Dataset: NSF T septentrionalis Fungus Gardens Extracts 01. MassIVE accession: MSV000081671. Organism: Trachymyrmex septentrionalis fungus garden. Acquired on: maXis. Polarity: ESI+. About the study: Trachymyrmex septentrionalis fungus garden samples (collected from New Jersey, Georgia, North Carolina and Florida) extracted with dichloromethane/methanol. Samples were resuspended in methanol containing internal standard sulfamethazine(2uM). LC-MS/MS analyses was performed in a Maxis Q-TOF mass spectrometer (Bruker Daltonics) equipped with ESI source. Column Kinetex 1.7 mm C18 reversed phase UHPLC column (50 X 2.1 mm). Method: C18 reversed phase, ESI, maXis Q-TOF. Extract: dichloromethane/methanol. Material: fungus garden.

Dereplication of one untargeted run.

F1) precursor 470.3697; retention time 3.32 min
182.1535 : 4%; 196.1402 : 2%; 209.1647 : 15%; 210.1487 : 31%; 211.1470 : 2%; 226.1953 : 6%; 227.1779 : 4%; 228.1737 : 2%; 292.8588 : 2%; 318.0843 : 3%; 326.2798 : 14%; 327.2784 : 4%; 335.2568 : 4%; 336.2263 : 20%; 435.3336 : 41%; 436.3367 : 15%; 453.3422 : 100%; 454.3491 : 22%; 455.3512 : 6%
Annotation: Likely formula C24H44N4O4 ([M+NH4]+, ion C24H48N5O4+). Likely class: Lactams.
Candidates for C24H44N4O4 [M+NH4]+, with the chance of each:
- O=C1CCCCC(=O)NCCCCCCNC(=O)CCCCC(=O)NCCCCCCN1 (0.45)
- O=C1CCCCCNC(=O)CCCCCNC(=O)CCCCCNC(=O)CCCCCN1 (0.05)
- none of these (0.50)
Peak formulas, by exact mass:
- 182.1535 = C11H20NO+
- 209.1647 = C12H21N2O+
- 210.1487 = C12H20NO2+
- 326.2798 = C18H36N3O2+
- 327.2784 = C22H35N2+
- 435.3336 = C24H43N4O3+ (loss of H2O + NH3)
- 453.3422 = C24H45N4O4+ (loss of NH3)
- 454.3491 = C24H46N4O4+•

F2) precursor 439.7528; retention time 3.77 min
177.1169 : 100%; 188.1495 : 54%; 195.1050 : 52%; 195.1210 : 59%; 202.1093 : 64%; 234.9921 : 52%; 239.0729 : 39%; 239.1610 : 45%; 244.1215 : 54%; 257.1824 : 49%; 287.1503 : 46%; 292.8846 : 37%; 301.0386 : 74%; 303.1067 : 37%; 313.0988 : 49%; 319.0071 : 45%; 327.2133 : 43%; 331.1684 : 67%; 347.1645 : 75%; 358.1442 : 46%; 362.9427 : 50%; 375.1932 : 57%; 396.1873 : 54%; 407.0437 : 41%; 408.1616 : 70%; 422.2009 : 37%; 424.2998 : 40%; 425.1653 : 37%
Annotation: Unassigned.

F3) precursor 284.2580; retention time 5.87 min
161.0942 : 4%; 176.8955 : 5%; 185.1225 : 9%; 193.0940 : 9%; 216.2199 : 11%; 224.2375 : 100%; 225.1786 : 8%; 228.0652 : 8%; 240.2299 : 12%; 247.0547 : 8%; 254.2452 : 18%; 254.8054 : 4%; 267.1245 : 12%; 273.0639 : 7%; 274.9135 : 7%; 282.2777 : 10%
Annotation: Ion formula C17H34NO2+; adduct and structure open.
Peak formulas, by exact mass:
- 224.2375 = C15H30N+ (loss of C2H4O2)

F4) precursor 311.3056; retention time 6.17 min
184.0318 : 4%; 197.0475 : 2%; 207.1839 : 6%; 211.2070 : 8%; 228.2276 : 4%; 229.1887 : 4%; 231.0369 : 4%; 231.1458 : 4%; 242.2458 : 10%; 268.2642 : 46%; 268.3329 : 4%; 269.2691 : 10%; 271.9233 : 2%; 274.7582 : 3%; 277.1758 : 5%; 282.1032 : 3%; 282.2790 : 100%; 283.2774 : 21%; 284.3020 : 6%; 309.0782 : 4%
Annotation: Ion formula C19H39N2O+; adduct and structure open. Another ion of the same compound would help confirm this.
Peak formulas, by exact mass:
- 268.2642 = C17H34NO+ (loss of C2H5N)
- 282.2790 = C18H36NO+ (loss of CH3N)

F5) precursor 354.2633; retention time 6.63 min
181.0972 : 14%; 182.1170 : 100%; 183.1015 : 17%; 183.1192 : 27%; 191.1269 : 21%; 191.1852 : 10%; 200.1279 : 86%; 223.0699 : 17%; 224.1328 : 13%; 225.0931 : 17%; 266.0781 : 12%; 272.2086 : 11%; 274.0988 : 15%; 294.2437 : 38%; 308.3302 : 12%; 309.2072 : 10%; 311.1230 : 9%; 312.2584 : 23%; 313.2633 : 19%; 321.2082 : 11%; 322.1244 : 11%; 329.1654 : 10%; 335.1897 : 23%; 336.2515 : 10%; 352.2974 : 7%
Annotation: Ion formula C20H36NO4+; adduct and structure open.
Peak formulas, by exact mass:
- 182.1170 = C10H16NO2+
- 183.1015 = C10H15O3+
- 191.1269 = C9H19O4+
- 200.1279 = C10H18NO3+
- 294.2437 = C18H32NO2+ (loss of C2H4O2)
- 309.2072 = C18H29O4+ (loss of C2H7N)
- 336.2515 = C20H34NO3+ (loss of H2O)
